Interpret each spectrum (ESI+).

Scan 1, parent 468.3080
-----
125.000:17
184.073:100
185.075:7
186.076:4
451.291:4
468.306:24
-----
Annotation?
Ion formula C22H47NO7P+; adduct and structure open. Likely class: Glycerophospholipids. Estimated probability 1.00. Retention 411 s.

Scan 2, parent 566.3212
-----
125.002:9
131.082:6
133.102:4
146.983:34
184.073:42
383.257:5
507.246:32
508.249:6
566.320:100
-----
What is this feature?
Ion formula C28H50NNaO7P+; adduct and structure open. Estimated probability 1.00. Retention 444 s.
Peak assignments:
133.102 = C10H13+
507.246 = C25H41NaO7P+
566.320 = C28H50NNaO7P+ (precursor)

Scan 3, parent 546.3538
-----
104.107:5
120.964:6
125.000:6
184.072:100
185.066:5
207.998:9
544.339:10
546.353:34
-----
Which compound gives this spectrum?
Lipid: LPC 20:3 (C28H52NO7P, [M+H]+). Retention 458 s.
Peak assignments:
104.107 = C5H14NO+
207.998 = C5H7NO6P+
546.353 = C28H53NO7P+ (precursor)

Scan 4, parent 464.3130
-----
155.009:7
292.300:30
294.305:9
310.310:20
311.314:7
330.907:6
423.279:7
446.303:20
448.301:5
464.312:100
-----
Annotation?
Lipid LPE O-18:2 (C23H46NO6P, [M+H]+); chains and positions are not fixed. Estimated probability 0.91. Retention 484 s.
Peak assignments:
155.009 = C3H8O5P+
292.300 = C20H38N+
310.310 = C20H40NO+
446.303 = C23H45NO5P+
464.312 = C23H47NO6P+ (precursor)

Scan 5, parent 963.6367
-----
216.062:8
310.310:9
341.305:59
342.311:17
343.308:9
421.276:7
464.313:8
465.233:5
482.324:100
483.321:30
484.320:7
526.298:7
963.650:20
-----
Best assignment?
Ion formula C46H97N2O14P2+; adduct and structure open. Estimated probability 0.95. Retention 506 s.
Peak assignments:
216.062 = C5H15NO6P+
310.310 = C20H40NO+
963.650 = C46H97N2O14P2+ (precursor)

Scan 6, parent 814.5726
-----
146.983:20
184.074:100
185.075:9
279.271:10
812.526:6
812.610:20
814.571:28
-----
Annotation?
Ion formula C46H82NNaO7P+; adduct and structure open. Another ion of the same compound would help confirm this. Estimated probability 0.93. Retention 620 s.

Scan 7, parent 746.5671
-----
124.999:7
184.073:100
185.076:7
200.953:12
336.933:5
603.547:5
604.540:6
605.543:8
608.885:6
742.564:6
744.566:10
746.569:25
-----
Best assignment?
Ion formula C41H81NO8P+; adduct and structure open. Likely class: Glycerophospholipids. Estimated probability 1.00. Retention 658 s.
Peak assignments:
603.547 = C36H76O4P+
604.540 = C35H75NO4P+

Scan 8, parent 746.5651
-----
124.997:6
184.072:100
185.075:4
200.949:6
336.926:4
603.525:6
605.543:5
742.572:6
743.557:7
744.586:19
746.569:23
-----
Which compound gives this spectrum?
Likely formula C41H80NO8P ([M+H]+, ion C41H81NO8P+). Estimated probability 1.00. Retention 687 s.

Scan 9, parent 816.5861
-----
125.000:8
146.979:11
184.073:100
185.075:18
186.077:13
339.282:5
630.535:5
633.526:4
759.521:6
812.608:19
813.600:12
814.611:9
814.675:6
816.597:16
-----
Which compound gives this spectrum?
Ion formula C46H84NNaO7P+; adduct and structure open. Another ion of the same compound would help confirm this. Estimated probability 0.94. Retention 709 s.
Peak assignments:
633.526 = C43H69O3+
759.521 = C43H77NaO7P+

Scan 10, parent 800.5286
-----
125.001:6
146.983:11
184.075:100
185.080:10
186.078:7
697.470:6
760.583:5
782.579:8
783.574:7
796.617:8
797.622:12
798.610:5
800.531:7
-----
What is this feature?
Likely formula C46H74NO8P ([M+H]+, ion C46H75NO8P+). Likely class: Glycerophospholipids. Estimated probability 0.91. Retention 717 s.

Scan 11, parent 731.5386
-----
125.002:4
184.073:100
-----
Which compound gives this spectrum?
Not annotated. Retention 750 s.

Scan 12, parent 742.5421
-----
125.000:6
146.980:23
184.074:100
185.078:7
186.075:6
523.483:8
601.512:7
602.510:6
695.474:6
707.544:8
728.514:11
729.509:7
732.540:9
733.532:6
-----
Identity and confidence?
Likely formula C41H76NO8P ([M+H]+, ion C41H77NO8P+). Estimated probability 0.91. Retention 968 s.
Peak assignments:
186.075 = C8H12NO4+
523.483 = C37H63O+
602.510 = C38H68NO4+
728.514 = C40H75NO8P+

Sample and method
Species: Homo sapiens
Mass spectrometer: maXis
Study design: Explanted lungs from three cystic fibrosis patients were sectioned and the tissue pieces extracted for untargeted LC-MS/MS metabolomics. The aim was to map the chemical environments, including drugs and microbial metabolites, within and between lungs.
This injection: clinical group: cystic fibrosis; extract: ethyl acetate:methanol:water 2:2:1; material: lung tissue
Project: Cystic Fibrosis Human lung tissue
